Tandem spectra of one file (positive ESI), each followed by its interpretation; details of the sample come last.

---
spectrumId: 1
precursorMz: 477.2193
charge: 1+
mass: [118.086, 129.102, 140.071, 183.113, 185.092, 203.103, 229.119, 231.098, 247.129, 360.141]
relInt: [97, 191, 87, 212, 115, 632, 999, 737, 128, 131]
ann: ["C5H12NO2+", null, "C7H10NO2+", "C9H15N2O2+", "C8H13N2O3+", "C8H15N2O4+", "C10H17N2O4+", "C9H15N2O5+", "C10H19N2O5+", "C14H22N3O8+"]
Interpretation: C19H33N4O10+; most likely C19H32N4O10 as [M+H]+. No structure assigned. Likely class: Polypeptides. Retention 39 s.
Ranked candidates for C19H32N4O10 [M+H]+: CC(C)C(NC(=O)C(CCC(=O)O)NC(=O)C(CCC(=O)O)NC(=O)C(N)C(C)O)C(=O)O (in silico): 14%; none of these: 86%

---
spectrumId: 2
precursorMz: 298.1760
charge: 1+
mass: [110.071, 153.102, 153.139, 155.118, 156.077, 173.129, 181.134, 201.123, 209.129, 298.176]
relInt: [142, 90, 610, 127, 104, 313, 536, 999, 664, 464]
ann: ["C5H8N3+", "C8H13N2O+", "C9H17N2+", "C8H15N2O+", "C6H10N3O2+", "C8H17N2O2+", "C10H17N2O+", "C9H17N2O3+", "C11H17N2O2+", "C14H24N3O4+ (precursor)"]
Interpretation: C14H24N3O4+; most likely C14H23N3O4 as [M+H]+. No structure assigned. Retention 37 s.

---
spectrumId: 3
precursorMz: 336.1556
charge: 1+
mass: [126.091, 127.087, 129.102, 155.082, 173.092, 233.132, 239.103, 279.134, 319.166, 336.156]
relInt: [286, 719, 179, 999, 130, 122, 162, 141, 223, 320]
ann: ["C7H12NO+", "C6H11N2O+", null, "C7H11N2O2+", "C7H13N2O3+", null, "C11H15N2O4+", "C14H19N2O4+", null, "C16H22N3O5+ (precursor)"]
Interpretation: C16H22N3O5+; most likely C16H21N3O5 as [M+H]+. No structure assigned. Retention 39 s.

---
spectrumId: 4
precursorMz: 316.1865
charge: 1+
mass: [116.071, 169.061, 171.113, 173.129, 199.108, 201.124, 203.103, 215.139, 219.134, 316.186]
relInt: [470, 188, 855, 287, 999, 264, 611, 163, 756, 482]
ann: ["C5H10NO2+", "C7H9N2O3+", "C8H15N2O2+", "C8H17N2O2+", "C9H15N2O3+", "C9H17N2O3+", "C8H15N2O4+", "C10H19N2O3+", "C9H19N2O4+", "C14H26N3O5+ (precursor)"]
Interpretation: C14H26N3O5+; most likely C14H25N3O5 as [M+H]+. No structure assigned. Retention 39 s.

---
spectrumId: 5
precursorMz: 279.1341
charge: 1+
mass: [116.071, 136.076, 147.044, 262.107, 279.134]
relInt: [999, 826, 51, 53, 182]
ann: ["C5H10NO2+ (piece *N1CCCC1C(=O)O)", "C8H10NO+ tyrosine immonium", "C9H7O2+", "C14H16NO4+", "C14H19N2O4+ (precursor)"]
Interpretation: [M+H]+, C14H18N2O4, NC(Cc1ccc(O)cc1)C(=O)N1CCCC1C(=O)O, tyrosyl-proline [level 2]. Compound class: Organic acids and derivatives / Carboxylic acids and derivatives. Retention 39 s.

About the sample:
Species: Paraburkholderia sp. GV073
MS platform: Q Exactive
This injection: strain: Paraburkholderia sp. GV073; method: C18 reverse phase, positive mode, Q Exactive; medium: R2A; extract: methanol-water (1:1); material: culture supernatant
Project: Populus trees 153 microbial isolates
Tags: Populus tree, Plant-microbiome
